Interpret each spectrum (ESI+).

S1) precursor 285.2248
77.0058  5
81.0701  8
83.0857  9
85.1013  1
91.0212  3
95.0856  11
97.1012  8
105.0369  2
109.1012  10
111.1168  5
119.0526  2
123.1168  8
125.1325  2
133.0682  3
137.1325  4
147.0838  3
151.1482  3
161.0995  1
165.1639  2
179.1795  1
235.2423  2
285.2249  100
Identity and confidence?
C17H33OS+; most likely C17H32OS as [M+H]+. No structure assigned. Retention 644 s.
Peak assignments: 77.0058: C2H5OS+; 81.0701: C6H9+; 83.0857: C6H11+; 85.1013: C6H13+; 91.0212: C3H7OS+; 95.0856: C7H11+; 97.1012: C7H13+; 105.0369: C4H9OS+; 109.1012: C8H13+; 111.1168: C8H15+; 119.0526: C5H11OS+; 123.1168: C9H15+; 125.1325: C9H17+; 133.0682: C6H13OS+; 137.1325: C10H17+; 147.0838: C7H15OS+; 151.1482: C11H19+; 161.0995: C8H17OS+; 165.1639: C12H21+; 179.1795: C13H23+; 235.2423: C17H31+; 285.2249: precursor

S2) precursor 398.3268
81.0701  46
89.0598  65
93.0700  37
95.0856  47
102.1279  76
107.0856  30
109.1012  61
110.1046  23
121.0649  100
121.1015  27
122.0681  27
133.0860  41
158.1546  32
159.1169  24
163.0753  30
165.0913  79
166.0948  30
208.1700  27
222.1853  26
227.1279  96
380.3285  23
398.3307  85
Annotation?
Ion formula C23H44NO4+; adduct and structure open. Retention 648 s.
Peak assignments: 81.0701: C6H9+; 93.0700: C7H9+; 95.0856: C7H11+; 107.0856: C8H11+; 109.1012: C8H13+; 121.0649: C8H9O+; 121.1015: C9H13+; 158.1546: C9H20NO+; 159.1169: C12H15+; 163.0753: C10H11O2+; 165.0913: C10H13O2+; 208.1700: C13H22NO+; 222.1853: C14H24NO+; 227.1279: C12H19O4+; 398.3307: precursor

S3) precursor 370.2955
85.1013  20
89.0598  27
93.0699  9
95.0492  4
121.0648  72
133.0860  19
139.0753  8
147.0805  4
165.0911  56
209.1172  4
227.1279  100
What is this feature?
C21H40NO4+; most likely C21H36O4 as [M+NH4]+. No structure assigned. Class: Phenol ethers. Retention 648 s.
Ranked candidates for C21H36O4 [M+NH4]+: CCCCCCC(C)(C)c1ccc(OCCOCCOCCO)cc1: 0.29; other: 0.71
Peak assignments: 85.1013: C6H13+; 93.0699: C7H9+; 121.0648: C8H9O+; 139.0753: C8H11O2+; 147.0805: C10H11O+; 165.0911: C10H13O2+; 227.1279: C12H19O4+

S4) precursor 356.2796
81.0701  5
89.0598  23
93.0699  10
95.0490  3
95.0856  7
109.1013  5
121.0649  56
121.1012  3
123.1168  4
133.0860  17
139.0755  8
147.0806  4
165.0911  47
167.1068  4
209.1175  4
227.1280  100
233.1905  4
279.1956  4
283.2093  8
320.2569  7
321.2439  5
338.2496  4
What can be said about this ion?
C20H38NO4+; most likely C20H34O4 as [M+NH4]+. No structure assigned. Class: Benzene and substituted derivatives. Retention 632 s.
Ranked candidates for C20H34O4 [M+NH4]+: CC(C)(C)CC(C)(C)c1ccc(OCCOCCOCCO)cc1: 0.49; other: 0.51
Peak assignments: 81.0701: C6H9+; 93.0699: C7H9+; 95.0856: C7H11+; 109.1013: C8H13+; 121.0649: C8H9O+; 139.0755: C8H11O2+; 165.0911: C10H13O2+; 227.1280: C12H19O4+

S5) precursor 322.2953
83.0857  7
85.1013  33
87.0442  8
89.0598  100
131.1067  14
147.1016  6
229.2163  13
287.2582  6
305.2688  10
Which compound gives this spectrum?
C17H40NO4+; most likely C17H36O4 as [M+NH4]+. No structure assigned. Class: Organooxygen compounds. Retention 641 s.
Ranked candidates for C17H36O4 [M+NH4]+: CCCCCCCCCCOCCOCCOCC(C)O (in silico): 0.16; other: 0.84
Peak assignments: 83.0857: C6H11+; 85.1013: C6H13+; 87.0442: C4H7O2+; 131.1067: C7H15O2+; 147.1016: C7H15O3+; 229.2163: C14H29O2+; 287.2582: C17H35O3+; 305.2688: C17H37O4+

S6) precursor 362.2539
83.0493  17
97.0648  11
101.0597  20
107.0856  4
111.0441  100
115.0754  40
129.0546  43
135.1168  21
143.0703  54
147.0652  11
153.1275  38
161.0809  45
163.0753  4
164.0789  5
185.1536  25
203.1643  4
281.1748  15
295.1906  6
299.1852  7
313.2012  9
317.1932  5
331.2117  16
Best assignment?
Ion formula C18H36NO6+; adduct and structure open. Class: Fatty Acyls. Retention 630 s.
Peak assignments: 83.0493: C5H7O+; 97.0648: C6H9O+; 101.0597: C5H9O2+; 107.0856: C8H11+; 111.0441: C6H7O2+; 115.0754: C6H11O2+; 129.0546: C6H9O3+; 135.1168: C10H15+; 143.0703: C7H11O3+; 147.0652: C6H11O4+; 153.1275: C10H17O+; 161.0809: C7H13O4+; 163.0753: C10H11O2+; 185.1536: C11H21O2+; 203.1643: C11H23O3+; 281.1748: C16H25O4+; 295.1906: C17H27O4+; 299.1852: C16H27O5+; 313.2012: C17H29O5+; 331.2117: C17H31O6+

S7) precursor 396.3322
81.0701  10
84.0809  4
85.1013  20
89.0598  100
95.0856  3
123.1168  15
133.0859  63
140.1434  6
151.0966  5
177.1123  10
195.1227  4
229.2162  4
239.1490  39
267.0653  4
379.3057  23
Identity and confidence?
C20H46NO6+; most likely C20H42O6 as [M+NH4]+. No structure assigned. Class: Organooxygen compounds. Retention 626 s.
Ranked candidates for C20H42O6 [M+NH4]+: 2-[2-[2-[2-(2-decoxyethoxy)ethoxy]ethoxy]ethoxy]ethanol, CCCCCCCCCCOCCOCCOCCOCCOCCO: 0.52; CCCCC(C)CCCCOCCOCCOCCOCCOCCO: 0.06; CCCCCCC(C)CCOCCOCCOCCOCCOCCO: 0.05; CC(C)CCCCCCCOCCOCCOCCOCCOCCO: 0.04; CCCCCC(C)CCCOCCOCCOCCOCCOCCO: 0.04; other: 0.29
Peak assignments: 81.0701: C6H9+; 85.1013: C6H13+; 89.0598: C4H9O2+; 123.1168: C9H15+; 133.0859: C6H13O3+; 151.0966: C6H15O4+; 177.1123: C8H17O4+; 195.1227: C8H19O5+; 239.1490: C10H23O6+; 379.3057: C20H43O6+

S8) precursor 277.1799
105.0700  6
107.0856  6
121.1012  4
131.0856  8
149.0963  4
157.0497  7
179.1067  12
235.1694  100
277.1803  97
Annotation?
Ion formula C17H25O3+; adduct and structure open. Retention 631 s.
Peak assignments: 105.0700: C8H9+; 107.0856: C8H11+; 131.0856: C10H11+; 149.0963: C10H13O+; 179.1067: C11H15O2+; 235.1694: C15H23O2+; 277.1803: precursor

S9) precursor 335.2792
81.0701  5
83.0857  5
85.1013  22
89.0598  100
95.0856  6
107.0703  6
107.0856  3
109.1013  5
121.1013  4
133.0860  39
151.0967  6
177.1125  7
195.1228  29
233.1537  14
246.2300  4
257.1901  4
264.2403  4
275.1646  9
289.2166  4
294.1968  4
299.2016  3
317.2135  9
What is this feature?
C18H39O5+; most likely C18H38O5 as [M+H]+. No structure assigned. Class: Organooxygen compounds. Retention 627 s.
Ranked candidates for C18H38O5 [M+H]+: 2-[2-[2-(2-decoxyethoxy)ethoxy]ethoxy]ethanol, CCCCCCCCCCOCCOCCOCCOCCO: 0.30; 2-[2-[2-[2-(3-methylnonoxy)ethoxy]ethoxy]ethoxy]ethanol, CCCCCCC(C)CCOCCOCCOCCOCCO: 0.07; 2-[2-[2-[2-(8-methylnonoxy)ethoxy]ethoxy]ethoxy]ethanol, CC(C)CCCCCCCOCCOCCOCCOCCO: 0.06; 2-[2-[2-[2-(7-methylnonoxy)ethoxy]ethoxy]ethoxy]ethanol, CCC(C)CCCCCCOCCOCCOCCOCCO: 0.03; other: 0.54
Peak assignments: 81.0701: C6H9+; 83.0857: C6H11+; 85.1013: C6H13+; 95.0856: C7H11+; 107.0703: C4H11O3+; 109.1013: C8H13+; 151.0967: C6H15O4+; 195.1228: C8H19O5+

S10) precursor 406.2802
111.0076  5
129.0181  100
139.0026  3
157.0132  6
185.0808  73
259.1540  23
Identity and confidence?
C20H40NO7+; most likely C20H36O7 as [M+NH4]+. No structure assigned. Class: Carboxylic acids and derivatives. Retention 636 s.
Ranked candidates for C20H36O7 [M+NH4]+: CCCCCCOC(=O)C(O)(CC(=O)OCCCC)CC(=O)OCCCC: 0.28; CCCCCCOC(=O)CC(O)(CC(=O)OCCCC)C(=O)OCCCC (in silico): 0.15; tributyl 2-ethoxypropane-1,2,3-tricarboxylate, CCCCOC(=O)CC(CC(=O)OCCCC)(OCC)C(=O)OCCCC: 0.04; other: 0.53
Peak assignments: 111.0076: C5H3O3+; 129.0181: C5H5O4+; 157.0132: C6H5O5+; 185.0808: C9H13O4+; 259.1540: C13H23O5+

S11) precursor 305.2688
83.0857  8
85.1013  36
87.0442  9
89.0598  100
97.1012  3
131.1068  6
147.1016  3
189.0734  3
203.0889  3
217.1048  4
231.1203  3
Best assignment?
C17H37O4+; most likely C17H36O4 as [M+H]+. No structure assigned. Class: Organooxygen compounds. Retention 641 s.
Ranked candidates for C17H36O4 [M+H]+: CCCCCCCCCCOCCOCCOCC(C)O (in silico): 0.17; CCCCCCCCCCOCCOCCOCCCO (in silico): 0.03; other: 0.80
Peak assignments: 83.0857: C6H11+; 85.1013: C6H13+; 87.0442: C4H7O2+; 131.1068: C7H15O2+

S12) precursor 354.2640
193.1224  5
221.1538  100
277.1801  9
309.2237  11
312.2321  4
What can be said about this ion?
C20H36NO4+; most likely C20H32O4 as [M+NH4]+. No structure assigned. Retention 636 s.
Peak assignments: 193.1224: C12H17O2+; 221.1538: C14H21O2+; 277.1801: C17H25O3+

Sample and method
Source given for the study: environmental samples
Instrument: Q Exactive
Study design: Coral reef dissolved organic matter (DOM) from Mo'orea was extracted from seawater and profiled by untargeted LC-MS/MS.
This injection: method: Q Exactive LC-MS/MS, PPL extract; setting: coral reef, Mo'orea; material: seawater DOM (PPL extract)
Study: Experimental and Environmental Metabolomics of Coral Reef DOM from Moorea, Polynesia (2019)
